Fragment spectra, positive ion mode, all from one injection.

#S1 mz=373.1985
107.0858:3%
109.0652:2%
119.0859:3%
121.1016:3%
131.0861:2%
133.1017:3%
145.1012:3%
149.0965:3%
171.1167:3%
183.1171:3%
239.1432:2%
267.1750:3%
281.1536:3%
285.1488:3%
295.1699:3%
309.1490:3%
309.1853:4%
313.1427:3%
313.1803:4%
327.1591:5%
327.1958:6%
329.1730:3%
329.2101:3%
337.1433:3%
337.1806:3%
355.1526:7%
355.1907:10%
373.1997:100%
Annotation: Composition C22H29O5+; not identified further. Estimated probability 1.00. Observed at 7.3 min.
Peaks: 107.0858: C8H11+; 109.0652: C7H9O+; 119.0859: C9H11+; 121.1016: C9H13+; 131.0861: C10H11+; 149.0965: C10H13O+; 171.1167: C13H15+; 183.1171: C14H15+ (loss of C8H14O5); 239.1432: C17H19O+ (loss of C5H10O4); 267.1750: C19H23O+ (loss of C3H6O4); 281.1536: C19H21O2+ (loss of C3H8O3); 285.1488: C18H21O3+ (loss of C4H8O2); 295.1699: C20H23O2+ (loss of C2H6O3); 309.1490: C20H21O3+ (loss of C2H8O2); 309.1853: C21H25O2+ (loss of CH2O2 + H2O); 313.1803: C20H25O3+ (loss of C2H4O2); 327.1591: C20H23O4+ (loss of C2H6O); 327.1958: C21H27O3+ (loss of CH2O2); 337.1806: C22H25O3+ (loss of 2 H2O); 355.1907: C22H27O4+ (loss of H2O); 373.1997: C22H29O5+ (precursor)

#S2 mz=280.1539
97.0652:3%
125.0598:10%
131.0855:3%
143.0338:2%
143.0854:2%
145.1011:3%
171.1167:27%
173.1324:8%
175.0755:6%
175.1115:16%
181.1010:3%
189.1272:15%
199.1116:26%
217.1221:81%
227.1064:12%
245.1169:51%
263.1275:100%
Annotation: C15H22NO4+; most likely C15H18O4 as [M+NH4]+. No structure assigned. Class: Prenol lipids. Estimated probability 0.99. Observed at 7.0 min.
Peaks: 125.0598: C7H9O2+ (loss of C8H13NO2); 171.1167: C13H15+ (loss of C2H7NO4); 173.1324: C13H17+ (loss of C2H5NO4); 175.0755: C11H11O2+ (loss of C4H11NO2); 175.1115: C12H15O+ (loss of C3H7NO3); 189.1272: C13H17O+ (loss of C2H5NO3); 199.1116: C14H15O+ (loss of CH7NO3); 217.1221: C14H17O2+ (loss of CH5NO2); 227.1064: C15H15O2+ (loss of 2 H2O + NH3); 245.1169: C15H17O3+ (loss of H2O + NH3); 263.1275: C15H19O4+ (loss of NH3)

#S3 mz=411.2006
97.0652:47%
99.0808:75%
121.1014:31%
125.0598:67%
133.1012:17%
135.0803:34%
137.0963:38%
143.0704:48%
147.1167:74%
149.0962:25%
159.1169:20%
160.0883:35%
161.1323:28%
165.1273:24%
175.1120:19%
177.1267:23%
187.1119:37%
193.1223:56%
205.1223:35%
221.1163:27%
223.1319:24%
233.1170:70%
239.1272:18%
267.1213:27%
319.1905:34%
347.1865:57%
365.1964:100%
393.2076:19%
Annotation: Ion formula probably C21H31O8+. Estimated probability 0.82. Observed at 7.8 min.
Peaks: 97.0652: C6H9O+; 99.0808: C6H11O+; 121.1014: C9H13+; 125.0598: C7H9O2+; 137.0963: C9H13O+; 143.0704: C7H11O3+; 147.1167: C11H15+; 149.0962: C10H13O+; 159.1169: C12H15+; 160.0883: C11H12O+•; 161.1323: C12H17+; 165.1273: C11H17O+; 175.1120: C12H15O+; 177.1267: C12H17O+; 187.1119: C13H15O+; 193.1223: C12H17O2+; 205.1223: C13H17O2+; 233.1170: C14H17O3+ (loss of C7H14O5); 239.1272: C13H19O4+ (loss of C8H12O4); 319.1905: C19H27O4+ (loss of C2H4O4); 347.1865: C20H27O5+ (loss of CH2O2 + H2O); 365.1964: C20H29O6+ (loss of CH2O2)

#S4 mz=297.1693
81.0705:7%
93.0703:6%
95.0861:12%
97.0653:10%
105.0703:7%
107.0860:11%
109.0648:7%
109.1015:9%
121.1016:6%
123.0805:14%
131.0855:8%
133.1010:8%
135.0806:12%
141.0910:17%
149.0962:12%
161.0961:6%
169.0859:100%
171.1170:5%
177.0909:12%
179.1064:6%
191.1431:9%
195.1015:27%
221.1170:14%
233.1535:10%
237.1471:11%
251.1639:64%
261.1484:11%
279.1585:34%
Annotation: Composition C16H25O5+; not identified further. Estimated probability 1.00. Observed at 6.9 min.
Peaks: 81.0705: C6H9+; 93.0703: C7H9+; 95.0861: C7H11+; 97.0653: C6H9O+; 105.0703: C8H9+ (loss of C8H16O5); 107.0860: C8H11+ (loss of C8H14O5); 109.0648: C7H9O+ (loss of C9H16O4); 109.1015: C8H13+ (loss of C8H12O5); 121.1016: C9H13+ (loss of C7H12O5); 123.0805: C8H11O+ (loss of C8H14O4); 131.0855: C10H11+ (loss of C6H14O5); 141.0910: C8H13O2+ (loss of C8H12O3); 149.0962: C10H13O+ (loss of C6H12O4); 161.0961: C11H13O+ (loss of C5H12O4); 169.0859: C9H13O3+ (loss of C7H12O2); 171.1170: C13H15+ (loss of C3H10O5); 177.0909: C11H13O2+ (loss of C5H12O3); 179.1064: C11H15O2+ (loss of C5H10O3); 191.1431: C13H19O+ (loss of C3H6O4); 195.1015: C11H15O3+ (loss of C5H10O2); 221.1170: C13H17O3+ (loss of C3H8O2); 233.1535: C15H21O2+ (loss of CH2O2 + H2O); 251.1639: C15H23O3+ (loss of CH2O2); 261.1484: C16H21O3+ (loss of 2 H2O)

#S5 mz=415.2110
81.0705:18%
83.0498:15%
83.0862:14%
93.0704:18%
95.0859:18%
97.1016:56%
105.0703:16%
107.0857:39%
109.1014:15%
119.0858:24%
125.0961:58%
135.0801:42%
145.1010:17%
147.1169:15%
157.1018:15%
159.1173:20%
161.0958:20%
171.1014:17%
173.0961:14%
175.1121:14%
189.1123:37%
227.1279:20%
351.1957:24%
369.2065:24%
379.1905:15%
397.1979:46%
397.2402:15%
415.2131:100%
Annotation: Composition C24H31O6+; not identified further. Estimated probability 0.99. Observed at 7.7 min.
Peaks: 81.0705: C6H9+; 83.0498: C5H7O+; 83.0862: C6H11+; 93.0704: C7H9+; 95.0859: C7H11+; 97.1016: C7H13+; 105.0703: C8H9+; 107.0857: C8H11+; 109.1014: C8H13+; 119.0858: C9H11+; 125.0961: C8H13O+; 147.1169: C11H15+; 157.1018: C12H13+; 159.1173: C12H15+; 161.0958: C11H13O+; 171.1014: C9H15O3+; 173.0961: C12H13O+; 175.1121: C12H15O+; 189.1123: C9H17O4+; 227.1279: C12H19O4+ (loss of C12H12O2); 351.1957: C23H27O3+ (loss of CH2O2 + H2O); 369.2065: C23H29O4+ (loss of CH2O2); 379.1905: C24H27O4+ (loss of 2 H2O); 415.2131: C24H31O6+ (precursor)

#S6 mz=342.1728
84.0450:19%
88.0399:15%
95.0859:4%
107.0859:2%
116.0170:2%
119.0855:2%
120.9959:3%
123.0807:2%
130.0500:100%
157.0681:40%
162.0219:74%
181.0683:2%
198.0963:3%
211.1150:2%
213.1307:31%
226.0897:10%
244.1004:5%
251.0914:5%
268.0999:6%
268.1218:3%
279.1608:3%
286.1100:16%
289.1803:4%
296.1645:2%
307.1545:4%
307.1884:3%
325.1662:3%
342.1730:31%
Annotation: Ion formula probably C17H28NO4S+. Estimated probability 0.72. Observed at 7.7 min.
Peaks: 84.0450: C4H6NO+; 88.0399: C3H6NO2+; 95.0859: C7H11+; 130.0500: C5H8NO3+; 157.0681: C8H13OS+ (loss of C9H15NO3); 162.0219: C5H8NO3S+ (loss of C12H20O); 213.1307: C12H21OS+ (loss of C5H7NO3); 226.0897: C11H16NO2S+ (loss of C6H12O2); 244.1004: C11H18NO3S+ (loss of C6H10O); 268.0999: C13H18NO3S+ (loss of C4H10O); 342.1730: C17H28NO4S+ (precursor)

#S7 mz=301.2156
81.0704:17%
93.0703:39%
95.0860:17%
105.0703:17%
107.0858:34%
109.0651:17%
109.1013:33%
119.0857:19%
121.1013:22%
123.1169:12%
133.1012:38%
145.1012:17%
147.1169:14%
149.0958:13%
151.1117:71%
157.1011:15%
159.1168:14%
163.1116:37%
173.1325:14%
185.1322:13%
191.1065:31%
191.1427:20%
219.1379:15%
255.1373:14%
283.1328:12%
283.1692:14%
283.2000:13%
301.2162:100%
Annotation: Composition C20H29O2+; not identified further. Estimated probability 1.00. Observed at 7.8 min.
Peaks: 81.0704: C6H9+; 93.0703: C7H9+; 95.0860: C7H11+; 105.0703: C8H9+ (loss of C12H20O2); 107.0858: C8H11+ (loss of C12H18O2); 109.0651: C7H9O+ (loss of C13H20O); 109.1013: C8H13+ (loss of C12H16O2); 119.0857: C9H11+ (loss of C11H18O2); 121.1013: C9H13+ (loss of C11H16O2); 123.1169: C9H15+ (loss of C11H14O2); 147.1169: C11H15+ (loss of C9H14O2); 149.0958: C10H13O+ (loss of C10H16O); 151.1117: C10H15O+ (loss of C10H14O); 157.1011: C12H13+ (loss of C8H16O2); 159.1168: C12H15+ (loss of C8H14O2); 163.1116: C11H15O+ (loss of C9H14O); 173.1325: C13H17+ (loss of C7H12O2); 185.1322: C14H17+ (loss of C6H12O2); 191.1065: C12H15O2+ (loss of C8H14); 191.1427: C13H19O+ (loss of C7H10O); 219.1379: C14H19O2+ (loss of C6H10); 301.2162: C20H29O2+ (precursor)

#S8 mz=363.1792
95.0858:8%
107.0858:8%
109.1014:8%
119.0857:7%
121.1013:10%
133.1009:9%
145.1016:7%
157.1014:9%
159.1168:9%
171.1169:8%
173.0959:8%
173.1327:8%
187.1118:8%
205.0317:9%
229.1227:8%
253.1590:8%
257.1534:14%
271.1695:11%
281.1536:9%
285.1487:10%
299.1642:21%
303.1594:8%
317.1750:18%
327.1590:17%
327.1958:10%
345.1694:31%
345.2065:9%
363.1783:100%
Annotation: No confident match or formula. Observed at 7.2 min.

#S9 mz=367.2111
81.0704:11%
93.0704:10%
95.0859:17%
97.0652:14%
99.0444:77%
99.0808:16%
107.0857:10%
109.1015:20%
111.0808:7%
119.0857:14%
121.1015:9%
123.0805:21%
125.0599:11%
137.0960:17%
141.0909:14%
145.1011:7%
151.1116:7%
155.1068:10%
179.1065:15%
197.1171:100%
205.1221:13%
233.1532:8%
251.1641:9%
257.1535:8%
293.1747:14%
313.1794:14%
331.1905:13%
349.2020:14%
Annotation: Composition C20H31O6+; not identified further. Estimated probability 0.99. Observed at 7.4 min.
Peaks: 81.0704: C6H9+; 93.0704: C7H9+; 95.0859: C7H11+; 97.0652: C6H9O+; 99.0444: C5H7O2+; 99.0808: C6H11O+; 107.0857: C8H11+; 109.1015: C8H13+; 111.0808: C7H11O+; 119.0857: C9H11+; 121.1015: C9H13+; 123.0805: C8H11O+; 125.0599: C7H9O2+; 137.0960: C9H13O+; 141.0909: C8H13O2+; 151.1116: C10H15O+; 155.1068: C9H15O2+; 179.1065: C11H15O2+ (loss of C9H16O4); 197.1171: C11H17O3+ (loss of C9H14O3); 205.1221: C13H17O2+ (loss of C7H14O4); 233.1532: C15H21O2+ (loss of C5H10O4); 251.1641: C15H23O3+ (loss of C5H8O3); 257.1535: C17H21O2+ (loss of C3H10O4); 293.1747: C17H25O4+ (loss of C3H6O2); 313.1794: C20H25O3+ (loss of 3 H2O); 331.1905: C20H27O4+ (loss of 2 H2O); 349.2020: C20H29O5+ (loss of H2O)

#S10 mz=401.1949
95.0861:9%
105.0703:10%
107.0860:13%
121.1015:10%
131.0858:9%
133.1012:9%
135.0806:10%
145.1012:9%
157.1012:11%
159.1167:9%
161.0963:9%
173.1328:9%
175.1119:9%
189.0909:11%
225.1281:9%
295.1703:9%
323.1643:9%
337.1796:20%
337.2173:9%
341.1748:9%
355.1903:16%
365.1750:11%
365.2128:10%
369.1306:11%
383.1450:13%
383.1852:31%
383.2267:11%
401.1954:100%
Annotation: Composition C23H29O6+; not identified further. Estimated probability 1.00. Observed at 7.3 min.
Peaks: 95.0861: C7H11+; 105.0703: C8H9+; 107.0860: C8H11+; 121.1015: C9H13+; 131.0858: C10H11+; 157.1012: C12H13+; 159.1167: C12H15+; 161.0963: C11H13O+; 173.1328: C13H17+; 175.1119: C12H15O+; 189.0909: C12H13O2+; 225.1281: C16H17O+ (loss of C7H12O5); 295.1703: C20H23O2+ (loss of C3H6O4); 323.1643: C21H23O3+ (loss of C2H6O3); 337.1796: C22H25O3+ (loss of CH2O2 + H2O); 341.1748: C21H25O4+ (loss of C2H4O2); 355.1903: C22H27O4+ (loss of CH2O2); 365.1750: C23H25O4+ (loss of 2 H2O); 383.1852: C23H27O5+ (loss of H2O); 401.1954: C23H29O6+ (precursor)

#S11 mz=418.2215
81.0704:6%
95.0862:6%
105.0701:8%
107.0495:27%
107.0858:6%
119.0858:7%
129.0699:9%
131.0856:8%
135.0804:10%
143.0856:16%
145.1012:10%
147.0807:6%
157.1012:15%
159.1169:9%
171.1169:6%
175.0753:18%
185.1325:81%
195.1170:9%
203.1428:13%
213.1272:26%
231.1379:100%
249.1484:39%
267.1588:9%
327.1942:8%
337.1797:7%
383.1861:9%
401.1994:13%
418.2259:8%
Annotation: C23H32NO6+; most likely C23H28O6 as [M+NH4]+. No structure assigned. Class: Prenol lipids. Estimated probability 0.95. Observed at 7.1 min.
Peaks: 81.0704: C6H9+; 95.0862: C7H11+; 105.0701: C8H9+; 107.0495: C7H7O+; 107.0858: C8H11+; 119.0858: C9H11+; 129.0699: C10H9+; 131.0856: C10H11+; 143.0856: C11H11+; 147.0807: C10H11O+; 157.1012: C12H13+; 159.1169: C12H15+; 171.1169: C13H15+; 175.0753: C11H11O2+; 185.1325: C14H17+; 195.1170: C15H15+; 203.1428: C14H19O+; 213.1272: C15H17O+; 231.1379: C15H19O2+ (loss of C8H13NO4); 249.1484: C15H21O3+ (loss of C8H11NO3); 267.1588: C15H23O4+ (loss of C8H9NO2); 337.1797: C22H25O3+ (loss of CH7NO3); 383.1861: C23H27O5+ (loss of H2O + NH3); 418.2259: C23H32NO6+ (precursor)

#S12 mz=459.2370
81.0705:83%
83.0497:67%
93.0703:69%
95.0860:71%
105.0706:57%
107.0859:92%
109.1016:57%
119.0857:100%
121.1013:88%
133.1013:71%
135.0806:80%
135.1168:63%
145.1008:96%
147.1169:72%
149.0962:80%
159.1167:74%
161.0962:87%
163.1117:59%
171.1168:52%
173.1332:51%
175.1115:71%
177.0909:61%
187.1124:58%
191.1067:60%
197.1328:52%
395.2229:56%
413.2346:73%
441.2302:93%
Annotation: Composition C26H35O7+; not identified further. Estimated probability 1.00. Observed at 7.7 min.
Peaks: 81.0705: C6H9+; 83.0497: C5H7O+; 93.0703: C7H9+; 95.0860: C7H11+; 105.0706: C8H9+; 107.0859: C8H11+; 109.1016: C8H13+; 119.0857: C9H11+; 121.1013: C9H13+; 135.1168: C10H15+; 147.1169: C11H15+; 149.0962: C10H13O+; 159.1167: C12H15+; 161.0962: C11H13O+; 163.1117: C11H15O+; 171.1168: C13H15+; 173.1332: C13H17+; 175.1115: C12H15O+; 177.0909: C11H13O2+; 187.1124: C13H15O+; 191.1067: C12H15O2+; 197.1328: C15H17+; 395.2229: C25H31O4+ (loss of CH2O2 + H2O)

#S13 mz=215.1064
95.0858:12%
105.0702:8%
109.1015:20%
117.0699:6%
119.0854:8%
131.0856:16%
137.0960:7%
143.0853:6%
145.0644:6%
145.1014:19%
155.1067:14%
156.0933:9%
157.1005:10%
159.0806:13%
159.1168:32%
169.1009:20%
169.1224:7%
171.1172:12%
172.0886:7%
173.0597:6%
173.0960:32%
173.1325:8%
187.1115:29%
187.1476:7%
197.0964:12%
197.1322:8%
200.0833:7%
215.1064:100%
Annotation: Composition C14H15O2+; not identified further. Estimated probability 1.00. Observed at 7.6 min.
Peaks: 95.0858: C7H11+ (loss of C7H4O2); 105.0702: C8H9+ (loss of C6H6O2); 117.0699: C9H9+ (loss of C5H6O2); 119.0854: C9H11+ (loss of C5H4O2); 131.0856: C10H11+ (loss of C4H4O2); 143.0853: C11H11+ (loss of C3H4O2); 145.0644: C10H9O+ (loss of C4H6O); 156.0933: C12H12+•; 157.1005: C12H13+ (loss of C2H2O2); 159.0806: C11H11O+ (loss of C3H4O); 159.1168: C12H15+ (loss of C2O2); 169.1009: C13H13+ (loss of CH2O2); 171.1172: C13H15+ (loss of CO2); 172.0886: C12H12O+•; 173.0597: C11H9O2+ (loss of C3H6); 173.0960: C12H13O+ (loss of C2H2O); 187.1115: C13H15O+ (loss of CO); 197.0964: C14H13O+ (loss of H2O); 200.0833: C13H12O2+•; 215.1064: C14H15O2+ (precursor)

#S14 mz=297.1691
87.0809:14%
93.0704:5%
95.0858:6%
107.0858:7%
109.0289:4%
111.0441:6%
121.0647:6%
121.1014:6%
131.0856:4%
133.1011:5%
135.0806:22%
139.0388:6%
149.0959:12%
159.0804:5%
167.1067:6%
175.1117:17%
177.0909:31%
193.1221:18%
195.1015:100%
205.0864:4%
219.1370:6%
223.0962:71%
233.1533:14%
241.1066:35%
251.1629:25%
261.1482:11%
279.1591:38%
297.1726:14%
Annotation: C16H25O5+; most likely C16H24O5 as [M+H]+. No structure assigned. Estimated probability 0.84. Observed at 7.5 min.
Peaks: 87.0809: C5H11O+; 93.0704: C7H9+; 95.0858: C7H11+; 107.0858: C8H11+ (loss of C8H14O5); 109.0289: C6H5O2+ (loss of C10H20O3); 111.0441: C6H7O2+ (loss of C10H18O3); 121.0647: C8H9O+ (loss of C8H16O4); 121.1014: C9H13+ (loss of C7H12O5); 131.0856: C10H11+ (loss of C6H14O5); 139.0388: C7H7O3+ (loss of C9H18O2); 149.0959: C10H13O+ (loss of C6H12O4); 159.0804: C11H11O+ (loss of C5H14O4); 167.1067: C10H15O2+ (loss of C6H10O3); 175.1117: C12H15O+ (loss of C4H10O4); 177.0909: C11H13O2+ (loss of C5H12O3); 193.1221: C12H17O2+ (loss of C4H8O3); 195.1015: C11H15O3+ (loss of C5H10O2); 223.0962: C12H15O4+ (loss of C4H10O); 233.1533: C15H21O2+ (loss of CH2O2 + H2O); 241.1066: C12H17O5+ (loss of C4H8); 261.1482: C16H21O3+ (loss of 2 H2O); 279.1591: C16H23O4+ (loss of H2O); 297.1726: C16H25O5+ (precursor)

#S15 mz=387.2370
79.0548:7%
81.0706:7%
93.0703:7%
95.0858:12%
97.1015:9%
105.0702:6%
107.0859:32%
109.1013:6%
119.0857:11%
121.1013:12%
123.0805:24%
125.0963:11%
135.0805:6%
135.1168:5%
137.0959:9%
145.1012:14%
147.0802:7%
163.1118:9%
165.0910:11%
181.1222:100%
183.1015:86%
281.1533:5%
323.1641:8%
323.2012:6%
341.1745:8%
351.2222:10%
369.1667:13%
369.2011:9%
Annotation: C20H35O7+; most likely C20H34O7 as [M+H]+. No structure assigned. Estimated probability 0.95. Observed at 7.4 min.
Peaks: 79.0548: C6H7+; 81.0706: C6H9+; 93.0703: C7H9+; 95.0858: C7H11+; 97.1015: C7H13+; 105.0702: C8H9+; 107.0859: C8H11+; 109.1013: C8H13+; 119.0857: C9H11+; 121.1013: C9H13+; 123.0805: C8H11O+; 125.0963: C8H13O+; 135.1168: C10H15+; 137.0959: C9H13O+; 147.0802: C10H11O+; 163.1118: C11H15O+; 165.0910: C10H13O2+; 181.1222: C11H17O2+; 183.1015: C10H15O3+

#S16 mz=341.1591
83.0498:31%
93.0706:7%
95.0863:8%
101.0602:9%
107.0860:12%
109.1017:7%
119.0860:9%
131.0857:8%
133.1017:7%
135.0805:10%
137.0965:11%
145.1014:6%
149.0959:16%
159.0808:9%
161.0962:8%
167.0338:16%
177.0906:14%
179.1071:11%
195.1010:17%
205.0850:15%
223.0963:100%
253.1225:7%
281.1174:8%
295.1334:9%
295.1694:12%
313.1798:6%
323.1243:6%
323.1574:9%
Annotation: Composition C17H25O7+; not identified further. Estimated probability 0.91. Observed at 7.6 min.
Peaks: 83.0498: C5H7O+; 93.0706: C7H9+; 95.0863: C7H11+; 101.0602: C5H9O2+; 107.0860: C8H11+; 109.1017: C8H13+; 119.0860: C9H11+; 131.0857: C10H11+; 137.0965: C9H13O+; 149.0959: C10H13O+ (loss of C7H12O6); 159.0808: C11H11O+ (loss of C6H14O6); 161.0962: C11H13O+ (loss of C6H12O6); 167.0338: C8H7O4+ (loss of C9H18O3); 177.0906: C11H13O2+ (loss of C6H12O5); 179.1071: C11H15O2+ (loss of C6H10O5); 195.1010: C11H15O3+ (loss of C6H10O4); 223.0963: C12H15O4+ (loss of C5H10O3)

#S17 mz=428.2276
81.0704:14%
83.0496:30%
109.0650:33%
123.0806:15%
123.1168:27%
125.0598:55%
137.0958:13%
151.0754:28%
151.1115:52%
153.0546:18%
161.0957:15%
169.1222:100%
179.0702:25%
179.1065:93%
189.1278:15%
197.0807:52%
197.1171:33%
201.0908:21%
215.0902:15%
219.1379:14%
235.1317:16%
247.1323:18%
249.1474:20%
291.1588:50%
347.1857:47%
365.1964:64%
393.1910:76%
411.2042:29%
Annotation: C21H34NO8+; most likely C21H30O8 as [M+NH4]+. No structure assigned. Estimated probability 0.98. Observed at 7.6 min.
Peaks: 81.0704: C6H9+; 83.0496: C5H7O+; 109.0650: C7H9O+; 123.0806: C8H11O+; 123.1168: C9H15+; 125.0598: C7H9O2+; 137.0958: C9H13O+; 151.0754: C9H11O2+; 151.1115: C10H15O+; 153.0546: C8H9O3+; 161.0957: C11H13O+; 169.1222: C10H17O2+; 179.0702: C10H11O3+; 179.1065: C11H15O2+; 189.1278: C13H17O+; 197.0807: C10H13O4+; 197.1171: C11H17O3+; 201.0908: C13H13O2+; 219.1379: C14H19O2+; 247.1323: C15H19O3+ (loss of C6H15NO5); 291.1588: C17H23O4+ (loss of C4H11NO4); 347.1857: C20H27O5+ (loss of CH7NO3); 365.1964: C20H29O6+ (loss of CH5NO2); 393.1910: C21H29O7+ (loss of H2O + NH3)

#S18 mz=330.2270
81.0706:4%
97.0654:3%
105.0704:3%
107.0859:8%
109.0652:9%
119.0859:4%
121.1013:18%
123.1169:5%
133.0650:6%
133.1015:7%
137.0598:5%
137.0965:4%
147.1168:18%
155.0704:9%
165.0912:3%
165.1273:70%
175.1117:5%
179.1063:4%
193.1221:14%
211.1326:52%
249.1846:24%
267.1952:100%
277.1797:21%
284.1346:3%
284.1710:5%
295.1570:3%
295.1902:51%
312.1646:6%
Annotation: C17H32NO5+; most likely C17H28O5 as [M+NH4]+. No structure assigned. Estimated probability 0.96. Observed at 7.8 min.
Peaks: 81.0706: C6H9+; 107.0859: C8H11+; 109.0652: C7H9O+; 121.1013: C9H13+; 123.1169: C9H15+; 133.0650: C9H9O+ (loss of C8H23NO4); 137.0598: C8H9O2+ (loss of C9H23NO3); 137.0965: C9H13O+ (loss of C8H19NO4); 147.1168: C11H15+ (loss of C6H17NO5); 155.0704: C8H11O3+ (loss of C9H21NO2); 165.1273: C11H17O+ (loss of C6H15NO4); 175.1117: C12H15O+ (loss of C5H17NO4); 211.1326: C12H19O3+ (loss of C5H13NO2); 249.1846: C16H25O2+ (loss of CH7NO3); 267.1952: C16H27O3+ (loss of CH5NO2); 277.1797: C17H25O3+ (loss of 2 H2O + NH3); 295.1902: C17H27O4+ (loss of H2O + NH3)

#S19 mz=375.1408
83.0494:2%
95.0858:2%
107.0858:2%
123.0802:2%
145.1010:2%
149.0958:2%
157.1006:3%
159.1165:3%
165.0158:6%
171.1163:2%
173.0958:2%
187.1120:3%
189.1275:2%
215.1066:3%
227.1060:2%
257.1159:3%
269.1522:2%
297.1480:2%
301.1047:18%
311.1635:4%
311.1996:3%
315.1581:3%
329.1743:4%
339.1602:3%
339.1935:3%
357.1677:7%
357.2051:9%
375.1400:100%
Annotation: C18H24NaO7+; most likely C18H24O7 as [M+Na]+. No structure assigned. Estimated probability 0.98. Observed at 7.6 min.
Peaks: 83.0494: C5H7O+; 95.0858: C7H11+; 107.0858: C8H11+; 123.0802: C8H11O+; 149.0958: C10H13O+; 157.1006: C12H13+; 159.1165: C12H15+; 165.0158: C6H6NaO4+; 171.1163: C13H15+; 173.0958: C12H13O+; 187.1120: C13H15O+ (loss of C5H9NaO6); 189.1275: C13H17O+ (loss of C5H7NaO6); 215.1066: C14H15O2+ (loss of C4H9NaO5); 227.1060: C15H15O2+ (loss of C3H9NaO5); 257.1159: C14H18NaO3+ (loss of C4H6O4); 269.1522: C16H22NaO2+ (loss of C2H2O5); 301.1047: C15H18NaO5+ (loss of C3H6O2); 375.1400: C18H24NaO7+ (precursor)

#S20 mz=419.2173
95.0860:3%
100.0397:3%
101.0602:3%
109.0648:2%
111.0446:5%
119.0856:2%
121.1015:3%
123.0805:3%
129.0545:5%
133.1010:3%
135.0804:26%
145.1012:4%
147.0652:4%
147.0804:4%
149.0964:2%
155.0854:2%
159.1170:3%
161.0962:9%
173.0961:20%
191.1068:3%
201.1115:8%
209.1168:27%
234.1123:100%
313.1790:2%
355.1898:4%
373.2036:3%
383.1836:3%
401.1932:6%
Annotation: C22H31N2O6+; most likely C22H27NO6 as [M+NH4]+. No structure assigned. Class: Benzene and substituted derivatives. Estimated probability 0.95. Observed at 7.2 min.
Structure candidates for C22H27NO6 [M+NH4]+, most likely first: CC(C)(c1ccc(OCC(O)CO)cc1)c1ccc(OCC2CNC(=O)O2)cc1 (in silico): 0.19; other: 0.81
Peaks: 111.0446: C6H7O2+; 129.0545: C6H9O3+; 147.0804: C10H11O+; 161.0962: C11H13O+; 173.0961: C12H13O+; 201.1115: C10H17O4+; 209.1168: C12H17O3+; 234.1123: C13H16NO3+ (loss of C9H15NO3)

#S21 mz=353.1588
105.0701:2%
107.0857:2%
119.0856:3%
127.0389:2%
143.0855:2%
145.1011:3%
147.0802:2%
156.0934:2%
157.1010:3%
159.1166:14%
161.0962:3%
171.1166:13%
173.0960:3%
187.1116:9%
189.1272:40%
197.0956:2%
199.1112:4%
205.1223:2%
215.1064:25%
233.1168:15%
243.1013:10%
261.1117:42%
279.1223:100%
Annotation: C18H25O7+; most likely C18H24O7 as [M+H]+. No structure assigned. Estimated probability 0.95. Observed at 7.6 min.
Peaks: 159.1166: C12H15+ (loss of C6H10O7); 171.1166: C13H15+ (loss of C5H10O7); 187.1116: C13H15O+ (loss of C5H10O6); 189.1272: C13H17O+ (loss of C5H8O6); 199.1112: C14H15O+ (loss of C4H10O6); 215.1064: C14H15O2+ (loss of C4H10O5); 233.1168: C14H17O3+ (loss of C4H8O4); 243.1013: C15H15O3+ (loss of C3H10O4); 261.1117: C15H17O4+ (loss of C3H8O3); 279.1223: C15H19O5+ (loss of C3H6O2)

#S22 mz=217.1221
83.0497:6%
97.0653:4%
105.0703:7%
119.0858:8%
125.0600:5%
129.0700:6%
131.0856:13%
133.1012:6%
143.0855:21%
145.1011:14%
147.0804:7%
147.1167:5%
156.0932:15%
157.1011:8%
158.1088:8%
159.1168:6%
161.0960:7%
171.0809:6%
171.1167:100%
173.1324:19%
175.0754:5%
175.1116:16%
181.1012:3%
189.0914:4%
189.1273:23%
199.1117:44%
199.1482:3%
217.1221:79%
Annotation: Composition C14H17O2+; not identified further. Estimated probability 1.00. Observed at 7.0 min.
Peaks: 83.0497: C5H7O+ (loss of C9H10O); 105.0703: C8H9+ (loss of C6H8O2); 119.0858: C9H11+ (loss of C5H6O2); 125.0600: C7H9O2+ (loss of C7H8); 129.0700: C10H9+ (loss of C4H8O2); 131.0856: C10H11+ (loss of C4H6O2); 143.0855: C11H11+ (loss of C3H6O2); 147.0804: C10H11O+ (loss of C4H6O); 147.1167: C11H15+ (loss of C3H2O2); 156.0932: C12H12+•; 157.1011: C12H13+ (loss of C2H4O2); 159.1168: C12H15+ (loss of C2H2O2); 161.0960: C11H13O+ (loss of C3H4O); 171.0809: C12H11O+ (loss of C2H6O); 171.1167: C13H15+ (loss of CH2O2); 173.1324: C13H17+ (loss of CO2); 175.0754: C11H11O2+ (loss of C3H6); 175.1116: C12H15O+ (loss of C2H2O); 189.1273: C13H17O+ (loss of CO); 199.1117: C14H15O+ (loss of H2O); 217.1221: C14H17O2+ (precursor)

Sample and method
Source given for the study: environmental samples
Acquired on: Q Exactive
Preparation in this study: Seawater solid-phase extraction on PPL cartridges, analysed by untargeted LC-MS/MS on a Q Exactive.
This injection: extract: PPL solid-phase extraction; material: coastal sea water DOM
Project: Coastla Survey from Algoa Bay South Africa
